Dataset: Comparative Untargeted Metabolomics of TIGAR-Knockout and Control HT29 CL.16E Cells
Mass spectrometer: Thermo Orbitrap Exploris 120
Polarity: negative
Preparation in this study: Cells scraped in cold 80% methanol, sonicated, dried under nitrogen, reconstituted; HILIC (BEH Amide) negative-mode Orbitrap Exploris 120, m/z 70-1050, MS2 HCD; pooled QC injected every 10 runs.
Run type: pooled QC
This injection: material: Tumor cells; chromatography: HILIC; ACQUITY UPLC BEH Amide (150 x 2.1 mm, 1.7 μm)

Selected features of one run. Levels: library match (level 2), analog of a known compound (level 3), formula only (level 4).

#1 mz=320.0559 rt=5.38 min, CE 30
74.025, 260 C2H4NO2- | 100.004, 196 C3H2NO3- | 105.997, 247 C2H4NO2S- | 128.035, 999 C5H6NO3- | 143.046, 569 C5H7N2O3- | 175.018, 262 C5H7N2O3S- | 179.046, 209 C8H7N2O3- | 202.079, 201 | 210.088, 165 C9H12N3O3- | 225.052, 247 C9H9N2O5- (CH5NO2S lost)
Assignment: Best ion formula, uncertain: C10H14N3O7S-. Another ion of the same compound would help confirm this. Confidence 0.87.

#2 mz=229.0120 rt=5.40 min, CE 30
78.959, 999 O3P- | 96.970, 744 H2O4P- | 138.980, 195 C2H4O5P- (C3H6O3 lost) | 202.079, 190 | 203.086, 99 | 211.001, 125 C5H8O7P- (H2O lost) | 229.012, 25 C5H10O8P- (precursor)
Assignment: Composition C5H10O8P-; not identified further. Confidence 1.00.

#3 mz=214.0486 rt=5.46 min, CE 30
78.959, 367 O3P- | 140.012, 999 C2H7NO4P- (C3H6O2 lost) | 152.996, 252 C3H6O5P- (C2H7NO lost) | 171.006, 25 | 202.079, 25 | 214.049, 664 C5H13NO6P- (precursor)
Assignment: Composition C5H13NO6P-; not identified further. Likely class: Glycerophospholipids. Confidence 1.00.

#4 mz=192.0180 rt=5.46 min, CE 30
78.959, 999 O3P- | 102.970, 24 | 157.002, 24
Assignment: Ion C4H7N3O4P-, likely [M-H]- of C4H8N3O4P; structure open. Confidence 0.97.
Candidates for C4H8N3O4P [M-H]-, with the chance of each: Phosphocreatinine, CN1CC(=O)NC1=NP(=O)(O)O (0.21) | not listed (0.79)

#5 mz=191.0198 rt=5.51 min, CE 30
57.035, 61 C3H5O- | 78.959, 170 | 85.029, 320 C4H5O2- | 87.009, 437 C3H3O3- | 110.036, 45 | 111.009, 999 C5H3O3- (CH4O4 lost) | 112.012, 30 | 115.004, 71 | 129.020, 91 C5H5O4- (CH2O3 lost) | 191.020, 121 C6H7O7- (precursor)
Assignment: C6H8O7, seen as [M-H]-. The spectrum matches Citric acid, C(=O)(O)CC(O)(CC(=O)O)C(=O)O (MSI level 2). Belongs to Organic acids and derivatives / Carboxylic acids and derivatives.

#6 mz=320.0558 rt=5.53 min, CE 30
74.025, 304 C2H4NO2- | 78.959, 592 | 96.969, 424 | 105.997, 318 C2H4NO2S- | 128.035, 999 C5H6NO3- | 143.046, 496 C5H7N2O3- | 175.018, 361 C5H7N2O3S- | 179.046, 317 C8H7N2O3- | 202.079, 905 | 203.086, 368
Assignment: Composition C10H14N3O7S-; not identified further. Another ion of the same compound would help confirm this. Confidence 0.93.

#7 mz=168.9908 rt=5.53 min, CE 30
78.959, 999 O3P- (C3H6O3 lost) | 96.970, 608 H2O4P- (C3H4O2 lost) | 168.992, 57 C3H6O6P- (precursor)
Assignment: Ion C3H6O6P-, likely [M-H]- of C3H7O6P; structure open. Confidence 0.98.
Candidates for C3H7O6P [M-H]-, with the chance of each: Glyceraldehyde 3-phosphate, O=CC(O)COP(=O)(O)O (0.43) | Dihydroxyacetone phosphate, O=C(CO)COP(=O)(O)O (0.17) | 2-phosphonooxypropanoic acid, CC(OP(=O)(O)O)C(=O)O (0.06) | not listed (0.34)

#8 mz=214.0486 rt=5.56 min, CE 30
78.959, 529 O3P- | 96.970, 61 H2O4P- | 126.056, 28 | 140.012, 999 C2H7NO4P- (C3H6O2 lost) | 152.996, 260 C3H6O5P- (C2H7NO lost) | 171.006, 24 | 202.079, 105 | 203.086, 49 | 214.049, 673 C5H13NO6P- (precursor)
Assignment: Composition C5H13NO6P-; not identified further. Likely class: Glycerophospholipids. Confidence 1.00.

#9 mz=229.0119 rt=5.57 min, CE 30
71.014, 25 | 78.959, 628 O3P- | 96.970, 999 H2O4P- | 113.036, 224 | 115.004, 43 C4H3O4- | 138.980, 170 C2H4O5P- (C3H6O3 lost) | 202.079, 125 | 203.086, 62 | 211.001, 51 C5H8O7P- (H2O lost) | 229.012, 80 C5H10O8P- (precursor)
Assignment: Composition C5H10O8P-; not identified further. Confidence 1.00.

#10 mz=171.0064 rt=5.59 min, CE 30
41.999, 219 | 58.030, 72 | 73.030, 140 C3H5O2- (H3PO4 lost) | 78.959, 999 O3P- (C3H8O3 lost) | 96.970, 92 H2O4P- (C3H6O2 lost) | 99.009, 78 | 127.077, 307 | 128.035, 192 | 145.027, 73 | 171.006, 112 C3H8O6P- (precursor)
Assignment: Composition C3H8O6P-; not identified further. Possibly formed in the source. Confidence 0.99.

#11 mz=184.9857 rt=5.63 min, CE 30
78.959, 674 O3P- | 96.970, 999 H2O4P- (C3H4O3 lost) | 114.958, 513 | 166.975, 21 | 184.985, 116 C3H6O7P- (precursor)
Assignment: Ion C3H6O7P-, likely [M-H]- of C3H7O7P; structure open. Confidence 0.96.
Candidates for C3H7O7P [M-H]-, with the chance of each: 3-phosphoglyceric acid, O=C(O)C(O)COP(=O)(O)O (0.25) | 2-phosphoglyceric acid, O=C(O)C(CO)OP(=O)(O)O (0.22) | phosphono 2,3-dihydroxypropanoate, O=C(OP(=O)(O)O)C(O)CO (0.07) | not listed (0.46)

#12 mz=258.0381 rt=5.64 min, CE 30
78.959, 978 O3P- | 96.970, 999 H2O4P- | 138.980, 114 C2H4O5P- | 171.006, 30 | 182.060, 37 | 183.063, 62 | 202.079, 238 | 203.087, 108 | 238.903, 25 | 241.012, 92 C6H10O8P- (NH3 lost)
Assignment: Ion C6H13NO8P-, likely [M-H]- of C6H14NO8P; structure open. Confidence 0.96.
Candidates for C6H14NO8P [M-H]-, with the chance of each: Glucosamine 6-phosphate, NC1C(O)OC(COP(=O)(O)O)C(O)C1O (0.28) | NC(C=O)C(O)C(O)C(O)COP(=O)(O)O (0.10) | NC1OC(COP(=O)(O)O)C(O)C(O)C1O (0.05) | not listed (0.57)
